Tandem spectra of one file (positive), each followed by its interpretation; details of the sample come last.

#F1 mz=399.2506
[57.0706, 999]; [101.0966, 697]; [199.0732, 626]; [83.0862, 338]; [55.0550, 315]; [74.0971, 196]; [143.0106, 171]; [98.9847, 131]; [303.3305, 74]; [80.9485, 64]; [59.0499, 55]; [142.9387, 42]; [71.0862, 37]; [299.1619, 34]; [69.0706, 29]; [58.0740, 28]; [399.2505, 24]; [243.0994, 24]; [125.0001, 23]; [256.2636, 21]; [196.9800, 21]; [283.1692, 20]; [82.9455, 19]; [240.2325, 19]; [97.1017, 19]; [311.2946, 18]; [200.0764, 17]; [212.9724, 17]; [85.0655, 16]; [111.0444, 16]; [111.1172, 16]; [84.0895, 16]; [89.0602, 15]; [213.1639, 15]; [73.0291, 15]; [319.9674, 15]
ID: [M+H]+, C18H39O7P, CCCCOCCOP(=O)(OCCOCCCC)OCCOCCCC, Tri(butoxyethyl)phosphate [level 2]. Retention time: 31.6 min.
Peak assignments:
  55.0550 C4H7+
  57.0706 C4H9+
  59.0499 C3H7O+
  83.0862 C6H11+
  89.0602 C4H9O2+
  98.9847 H4O4P+
  101.0966 C6H13O+
  125.0001 C2H6O4P+
  143.0106 C2H8O5P+
  199.0732 C6H16O5P+
  243.0994 C8H20O6P+
  299.1619 C12H28O6P+
  399.2505 C18H40O7P+ (precursor)

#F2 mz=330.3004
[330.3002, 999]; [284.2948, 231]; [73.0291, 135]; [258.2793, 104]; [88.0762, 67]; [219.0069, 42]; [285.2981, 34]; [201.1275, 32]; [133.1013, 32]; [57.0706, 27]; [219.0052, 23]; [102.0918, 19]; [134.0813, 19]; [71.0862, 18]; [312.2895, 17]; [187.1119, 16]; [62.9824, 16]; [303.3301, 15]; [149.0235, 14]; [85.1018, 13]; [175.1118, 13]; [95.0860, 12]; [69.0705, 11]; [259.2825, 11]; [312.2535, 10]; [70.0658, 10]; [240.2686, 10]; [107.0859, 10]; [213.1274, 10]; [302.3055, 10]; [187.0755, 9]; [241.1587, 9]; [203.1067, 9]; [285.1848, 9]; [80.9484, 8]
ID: The ion is C19H40NO3+. Confidence 0.97. Retention time: 31.6 min.
Peak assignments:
  57.0706 C4H9+
  69.0705 C5H9+
  70.0658 C4H8N+
  71.0862 C5H11+
  73.0291 C3H5O2+
  85.1018 C6H13+
  88.0762 C4H10NO+
  95.0860 C7H11+
  102.0918 C5H12NO+
  107.0859 C8H11+
  133.1013 C10H13+
  134.0813 C5H12NO3+
  240.2686 C16H34N+
  258.2793 C16H36NO+
  284.2948 C18H38NO+
  302.3055 C18H40NO2+
  312.2895 C19H38NO2+
  330.3002 C19H40NO3+ (precursor)

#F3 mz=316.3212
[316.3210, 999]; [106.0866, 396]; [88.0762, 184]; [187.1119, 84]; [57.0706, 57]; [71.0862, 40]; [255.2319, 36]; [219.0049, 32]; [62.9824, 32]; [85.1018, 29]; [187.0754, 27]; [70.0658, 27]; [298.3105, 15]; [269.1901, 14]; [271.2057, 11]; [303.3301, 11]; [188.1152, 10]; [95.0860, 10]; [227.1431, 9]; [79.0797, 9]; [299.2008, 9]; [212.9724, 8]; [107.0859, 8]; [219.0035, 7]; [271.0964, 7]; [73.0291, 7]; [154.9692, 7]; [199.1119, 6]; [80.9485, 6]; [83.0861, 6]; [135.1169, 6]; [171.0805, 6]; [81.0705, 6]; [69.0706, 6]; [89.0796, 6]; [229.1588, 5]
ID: The ion is C19H42NO2+. Confidence 1.00. Retention time: 31.7 min.
Peak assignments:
  57.0706 C4H9+
  71.0862 C5H11+
  85.1018 C6H13+
  316.3210 C19H42NO2+ (precursor)

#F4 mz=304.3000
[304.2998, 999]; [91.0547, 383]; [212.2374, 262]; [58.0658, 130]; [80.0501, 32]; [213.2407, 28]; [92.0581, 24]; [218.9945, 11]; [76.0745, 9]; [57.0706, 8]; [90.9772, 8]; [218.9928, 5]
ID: [M]+ of C21H38N: Benzododecinium, CCCCCCCCCCCC[N+](C)(C)Cc1ccccc1, or an isomer much like it. Confidence 0.95. Retention time: 32.1 min.
Possible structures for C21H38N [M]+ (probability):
  Benzododecinium, CCCCCCCCCCCC[N+](C)(C)Cc1ccccc1 95%
  none of these 5%
Peak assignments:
  58.0658 C3H8N+
  80.0501 C5H6N+
  91.0547 C7H7+
  212.2374 C14H30N+
  304.2998 C21H38N+ (precursor)

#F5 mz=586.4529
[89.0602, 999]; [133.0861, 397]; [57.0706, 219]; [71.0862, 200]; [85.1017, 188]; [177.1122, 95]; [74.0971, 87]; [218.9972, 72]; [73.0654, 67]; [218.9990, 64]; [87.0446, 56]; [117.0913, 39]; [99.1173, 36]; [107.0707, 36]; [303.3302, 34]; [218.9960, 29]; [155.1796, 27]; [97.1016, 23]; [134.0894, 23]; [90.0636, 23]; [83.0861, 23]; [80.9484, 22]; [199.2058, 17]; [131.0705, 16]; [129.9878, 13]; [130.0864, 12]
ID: The ion is C29H64NO10+. Confidence 1.00. Retention time: 32.4 min.
Peak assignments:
  57.0706 C4H9+
  71.0862 C5H11+
  73.0654 C4H9O+
  85.1017 C6H13+
  87.0446 C4H7O2+
  89.0602 C4H9O2+
  133.0861 C6H13O3+
  177.1122 C8H17O4+

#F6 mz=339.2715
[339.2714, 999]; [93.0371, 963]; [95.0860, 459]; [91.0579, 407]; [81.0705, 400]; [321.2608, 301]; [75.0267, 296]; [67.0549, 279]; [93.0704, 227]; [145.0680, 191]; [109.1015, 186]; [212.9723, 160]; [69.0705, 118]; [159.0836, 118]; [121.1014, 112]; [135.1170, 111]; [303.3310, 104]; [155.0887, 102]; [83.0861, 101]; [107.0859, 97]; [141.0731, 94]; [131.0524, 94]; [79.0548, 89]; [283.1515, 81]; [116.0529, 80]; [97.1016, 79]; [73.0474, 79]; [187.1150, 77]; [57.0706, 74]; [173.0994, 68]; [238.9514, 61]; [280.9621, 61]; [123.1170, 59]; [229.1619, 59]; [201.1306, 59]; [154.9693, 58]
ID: Precursor ion composition C21H39OS+; no structure assigned. Retention time: 32.8 min.
Peak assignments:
  57.0706 C4H9+
  67.0549 C5H7+
  69.0705 C5H9+
  75.0267 C3H7S+
  79.0548 C6H7+
  81.0705 C6H9+
  83.0861 C6H11+
  91.0579 C4H11S+
  93.0371 C3H9OS+
  93.0704 C7H9+
  95.0860 C7H11+
  97.1016 C7H13+
  107.0859 C8H11+
  109.1015 C8H13+
  121.1014 C9H13+
  123.1170 C9H15+
  131.0524 C6H11OS+
  135.1170 C10H15+
  141.0731 C8H13S+
  145.0680 C7H13OS+
  155.0887 C9H15S+
  159.0836 C8H15OS+
  173.0994 C9H17OS+
  187.1150 C10H19OS+
  201.1306 C11H21OS+
  229.1619 C13H25OS+
  321.2608 C21H37S+
  339.2714 C21H39OS+ (precursor)

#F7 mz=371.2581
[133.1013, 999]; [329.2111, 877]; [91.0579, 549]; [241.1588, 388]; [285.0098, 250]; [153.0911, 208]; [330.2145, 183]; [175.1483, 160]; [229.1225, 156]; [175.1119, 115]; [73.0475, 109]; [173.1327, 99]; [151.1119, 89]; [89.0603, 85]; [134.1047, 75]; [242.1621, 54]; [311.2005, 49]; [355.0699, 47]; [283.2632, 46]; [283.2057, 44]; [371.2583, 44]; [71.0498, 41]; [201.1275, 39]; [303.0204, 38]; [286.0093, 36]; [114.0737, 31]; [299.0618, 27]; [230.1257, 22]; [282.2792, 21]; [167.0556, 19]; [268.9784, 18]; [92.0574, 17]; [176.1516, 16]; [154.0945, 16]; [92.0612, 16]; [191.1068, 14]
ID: The ion is C24H35O3+. Confidence 0.95. Retention time: 33.5 min.
Peak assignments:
  71.0498 C4H7O+
  133.1013 C10H13+
  151.1119 C10H15O+
  153.0911 C9H13O2+
  173.1327 C13H17+
  175.1119 C12H15O+
  175.1483 C13H19+
  229.1225 C15H17O2+
  241.1588 C17H21O+
  283.2057 C20H27O+
  311.2005 C21H27O2+
  329.2111 C21H29O3+
  371.2583 C24H35O3+ (precursor)

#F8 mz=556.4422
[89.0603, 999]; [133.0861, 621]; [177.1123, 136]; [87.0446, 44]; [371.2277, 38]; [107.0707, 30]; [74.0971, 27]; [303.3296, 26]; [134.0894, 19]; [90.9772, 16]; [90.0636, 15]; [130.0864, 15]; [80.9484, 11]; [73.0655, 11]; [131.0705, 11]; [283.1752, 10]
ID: Ion C28H62NO9+, likely [M+NH4]+ of C28H58O9; structure open. Confidence 0.96. Retention time: 33.6 min.
Possible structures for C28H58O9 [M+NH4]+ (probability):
  Octaethylene glycol monododecyl ether, CCCCCCCCCCCCOCCOCCOCCOCCOCCOCCOCCOCCO 62%
  none of these 38%
Peak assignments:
  87.0446 C4H7O2+
  89.0603 C4H9O2+
  133.0861 C6H13O3+
  177.1123 C8H17O4+

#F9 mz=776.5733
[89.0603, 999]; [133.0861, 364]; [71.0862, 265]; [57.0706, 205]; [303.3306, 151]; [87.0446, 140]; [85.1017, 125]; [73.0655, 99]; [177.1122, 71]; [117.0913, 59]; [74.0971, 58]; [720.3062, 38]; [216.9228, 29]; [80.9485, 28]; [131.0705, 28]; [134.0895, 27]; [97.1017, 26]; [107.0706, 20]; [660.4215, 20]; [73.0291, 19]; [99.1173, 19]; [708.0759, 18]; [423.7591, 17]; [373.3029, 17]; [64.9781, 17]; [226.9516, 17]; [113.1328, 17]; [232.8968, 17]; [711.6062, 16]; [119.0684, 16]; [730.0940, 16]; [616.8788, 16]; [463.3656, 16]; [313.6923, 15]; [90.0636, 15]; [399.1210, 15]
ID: Ion C38H82NO14+, likely [M+NH4]+ of C38H78O14; structure open. Likely class: Organooxygen compounds. Confidence 0.90. Retention time: 33.6 min.
Possible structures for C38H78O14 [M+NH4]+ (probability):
  CCCCCCCCCCCCOCCOCCOCCOCCOCCOCCOCCOCCOCCOCCOCCOCCOCCO 30%
  none of these 70%
Peak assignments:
  57.0706 C4H9+
  71.0862 C5H11+
  73.0655 C4H9O+
  85.1017 C6H13+
  87.0446 C4H7O2+
  89.0603 C4H9O2+
  117.0913 C6H13O2+
  133.0861 C6H13O3+
  177.1122 C8H17O4+

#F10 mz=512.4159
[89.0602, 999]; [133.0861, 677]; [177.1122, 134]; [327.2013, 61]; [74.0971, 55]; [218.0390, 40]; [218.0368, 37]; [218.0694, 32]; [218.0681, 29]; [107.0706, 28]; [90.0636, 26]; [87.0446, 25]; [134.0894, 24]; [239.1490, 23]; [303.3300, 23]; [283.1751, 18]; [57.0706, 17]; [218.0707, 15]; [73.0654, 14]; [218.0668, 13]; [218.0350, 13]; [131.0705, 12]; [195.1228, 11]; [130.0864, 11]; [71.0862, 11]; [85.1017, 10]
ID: Ion C26H58NO8+, likely [M+NH4]+ of C26H54O8; structure open. Likely class: Organooxygen compounds. Confidence 0.92. Retention time: 33.7 min.
Possible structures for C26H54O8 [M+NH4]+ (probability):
  Dodecylheptaglycol, CCCCCCCCCCCCOCCOCCOCCOCCOCCOCCOCCO 25%
  CCCCCCCCCCC(C)OCCOCCOCCOCCOCCOCCOCCO (in silico) 4%
  none of these 71%
Peak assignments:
  89.0602 C4H9O2+
  133.0861 C6H13O3+
  177.1122 C8H17O4+
  327.2013 C14H31O8+

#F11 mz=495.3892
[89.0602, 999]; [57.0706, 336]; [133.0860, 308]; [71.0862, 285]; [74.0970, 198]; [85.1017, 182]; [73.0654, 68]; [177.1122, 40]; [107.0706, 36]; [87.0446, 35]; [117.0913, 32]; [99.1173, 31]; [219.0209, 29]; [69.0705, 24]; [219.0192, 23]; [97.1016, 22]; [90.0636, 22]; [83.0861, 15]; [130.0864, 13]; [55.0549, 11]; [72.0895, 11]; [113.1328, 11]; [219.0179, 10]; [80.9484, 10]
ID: The ion is C26H55O8+. Confidence 0.94. Retention time: 34.2 min.
Peak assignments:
  57.0706 C4H9+
  71.0862 C5H11+
  73.0654 C4H9O+
  85.1017 C6H13+
  89.0602 C4H9O2+
  133.0860 C6H13O3+
  177.1122 C8H17O4+

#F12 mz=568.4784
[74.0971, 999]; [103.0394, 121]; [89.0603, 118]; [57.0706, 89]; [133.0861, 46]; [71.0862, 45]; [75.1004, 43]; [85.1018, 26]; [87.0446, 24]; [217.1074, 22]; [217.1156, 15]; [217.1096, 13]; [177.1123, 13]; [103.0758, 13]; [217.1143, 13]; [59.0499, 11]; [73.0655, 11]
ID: The ion is C30H66NO8+. Confidence 0.97. Retention time: 34.2 min.
Peak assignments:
  57.0706 C4H9+
  71.0862 C5H11+
  103.0394 C4H7O3+

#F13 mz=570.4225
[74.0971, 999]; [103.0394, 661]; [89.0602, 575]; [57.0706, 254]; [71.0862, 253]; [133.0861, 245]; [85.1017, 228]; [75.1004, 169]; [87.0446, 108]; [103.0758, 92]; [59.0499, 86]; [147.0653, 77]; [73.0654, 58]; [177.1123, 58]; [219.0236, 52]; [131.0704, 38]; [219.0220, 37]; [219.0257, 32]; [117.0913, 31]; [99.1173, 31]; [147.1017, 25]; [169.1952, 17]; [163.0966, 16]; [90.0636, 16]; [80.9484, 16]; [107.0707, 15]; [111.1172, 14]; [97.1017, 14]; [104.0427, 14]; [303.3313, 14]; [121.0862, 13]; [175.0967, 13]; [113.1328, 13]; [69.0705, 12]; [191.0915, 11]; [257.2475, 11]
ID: The ion is C28H60NO10+. Confidence 1.00. Retention time: 34.2 min.
Peak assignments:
  57.0706 C4H9+
  59.0499 C3H7O+
  71.0862 C5H11+
  73.0654 C4H9O+
  85.1017 C6H13+
  87.0446 C4H7O2+
  89.0602 C4H9O2+
  103.0394 C4H7O3+
  103.0758 C5H11O2+
  133.0861 C6H13O3+
  147.0653 C6H11O4+
  177.1123 C8H17O4+

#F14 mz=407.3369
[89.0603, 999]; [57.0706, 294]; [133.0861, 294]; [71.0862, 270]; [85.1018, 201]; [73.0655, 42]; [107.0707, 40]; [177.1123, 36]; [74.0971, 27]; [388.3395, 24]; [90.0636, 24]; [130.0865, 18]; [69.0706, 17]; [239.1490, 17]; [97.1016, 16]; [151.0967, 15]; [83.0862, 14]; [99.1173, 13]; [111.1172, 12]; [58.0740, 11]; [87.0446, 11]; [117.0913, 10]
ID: Neutral formula C22H46O6 ([M+H]+); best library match Laureth-5, SMILES CCCCCCCCCCCCOCCOCCOCCOCCOCCO. Branching and double-bond position are not determined by this spectrum. Retention time: 34.3 min.
Peak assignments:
  57.0706 C4H9+
  69.0706 C5H9+
  71.0862 C5H11+
  73.0655 C4H9O+
  83.0862 C6H11+
  85.1018 C6H13+
  87.0446 C4H7O2+
  97.1016 C7H13+
  99.1173 C7H15+
  111.1172 C8H15+
  117.0913 C6H13O2+
  151.0967 C6H15O4+
  239.1490 C10H23O6+

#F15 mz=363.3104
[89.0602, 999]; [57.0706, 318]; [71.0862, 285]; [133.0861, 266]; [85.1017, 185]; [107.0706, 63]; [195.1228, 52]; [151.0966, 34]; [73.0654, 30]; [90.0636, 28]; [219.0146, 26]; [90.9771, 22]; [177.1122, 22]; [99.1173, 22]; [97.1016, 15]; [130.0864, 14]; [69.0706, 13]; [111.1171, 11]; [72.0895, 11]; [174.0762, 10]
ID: C20H42O5, [M+H]+: 3,6,9,12-Tetraoxatetracosan-1-ol or an isomer (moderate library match). CCCCCCCCCCCCOCCOCCOCCOCCO Branching and double-bond position are not determined by this spectrum. Retention time: 34.4 min.
Peak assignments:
  57.0706 C4H9+
  69.0706 C5H9+
  71.0862 C5H11+
  73.0654 C4H9O+
  85.1017 C6H13+
  97.1016 C7H13+
  99.1173 C7H15+
  107.0706 C4H11O3+
  111.1171 C8H15+
  151.0966 C6H15O4+
  195.1228 C8H19O5+

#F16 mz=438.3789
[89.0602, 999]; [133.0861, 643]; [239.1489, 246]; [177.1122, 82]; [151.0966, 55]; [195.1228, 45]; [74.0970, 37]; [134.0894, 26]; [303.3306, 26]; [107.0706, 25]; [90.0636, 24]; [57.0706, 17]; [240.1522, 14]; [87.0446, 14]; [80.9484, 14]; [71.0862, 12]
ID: Ion C23H52NO6+, likely [M+NH4]+ of C23H48O6; structure open. Confidence 0.90. Retention time: 35.2 min.
Possible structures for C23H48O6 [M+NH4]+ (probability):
  2-[2-[2-[2-(2-tridecoxyethoxy)ethoxy]ethoxy]ethoxy]ethanol, CCCCCCCCCCCCCOCCOCCOCCOCCOCCO 13%
  CCCCCCCCCCCC(C)OCCOCCOCCOCCOCCO (in silico) 8%
  CCCCCCCC(CCCCC)OCCOCCOCCOCCOCCO 3%
  none of these 76%
Peak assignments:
  151.0966 C6H15O4+
  195.1228 C8H19O5+
  239.1489 C10H23O6+

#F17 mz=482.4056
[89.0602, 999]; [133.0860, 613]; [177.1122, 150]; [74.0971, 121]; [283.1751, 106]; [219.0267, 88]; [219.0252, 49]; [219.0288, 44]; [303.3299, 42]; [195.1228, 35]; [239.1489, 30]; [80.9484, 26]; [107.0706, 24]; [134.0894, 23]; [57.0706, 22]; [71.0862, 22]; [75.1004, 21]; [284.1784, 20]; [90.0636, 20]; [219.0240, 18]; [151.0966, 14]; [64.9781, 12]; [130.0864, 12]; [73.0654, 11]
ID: Ion C25H56NO7+, likely [M+NH4]+ of C25H52O7; structure open. Confidence 0.91. Retention time: 36.1 min.
Possible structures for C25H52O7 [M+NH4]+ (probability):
  CCCCCCCCCCCCCOCCOCCOCCOCCOCCOCCO 21%
  CCCCCCCCCCCC(C)OCCOCCOCCOCCOCCOCCO (in silico) 12%
  CC(C)CCCCCCCCCCOCCOCCOCCOCCOCCOCCO 3%
  none of these 64%
Peak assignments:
  283.1751 C12H27O7+

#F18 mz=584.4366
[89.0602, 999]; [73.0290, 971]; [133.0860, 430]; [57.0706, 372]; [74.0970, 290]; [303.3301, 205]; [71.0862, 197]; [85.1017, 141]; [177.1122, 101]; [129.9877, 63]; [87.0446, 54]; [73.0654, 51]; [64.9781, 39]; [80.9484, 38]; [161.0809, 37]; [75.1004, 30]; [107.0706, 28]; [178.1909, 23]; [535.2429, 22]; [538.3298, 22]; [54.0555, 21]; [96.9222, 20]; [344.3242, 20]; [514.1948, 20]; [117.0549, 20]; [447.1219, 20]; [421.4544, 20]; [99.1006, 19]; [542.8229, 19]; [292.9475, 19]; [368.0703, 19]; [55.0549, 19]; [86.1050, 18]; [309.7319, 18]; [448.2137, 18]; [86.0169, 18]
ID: The ion is C29H62NO10+. Confidence 0.97. Retention time: 36.6 min.
Peak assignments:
  57.0706 C4H9+
  71.0862 C5H11+
  73.0290 C3H5O2+
  73.0654 C4H9O+
  85.1017 C6H13+
  87.0446 C4H7O2+
  89.0602 C4H9O2+
  133.0860 C6H13O3+
  177.1122 C8H17O4+

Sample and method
Acquired on: Q Exactive HF
Run type: blank
Dataset: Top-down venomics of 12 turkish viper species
Tags: Venom, Top-down proteomics, Top-down venomics
Repository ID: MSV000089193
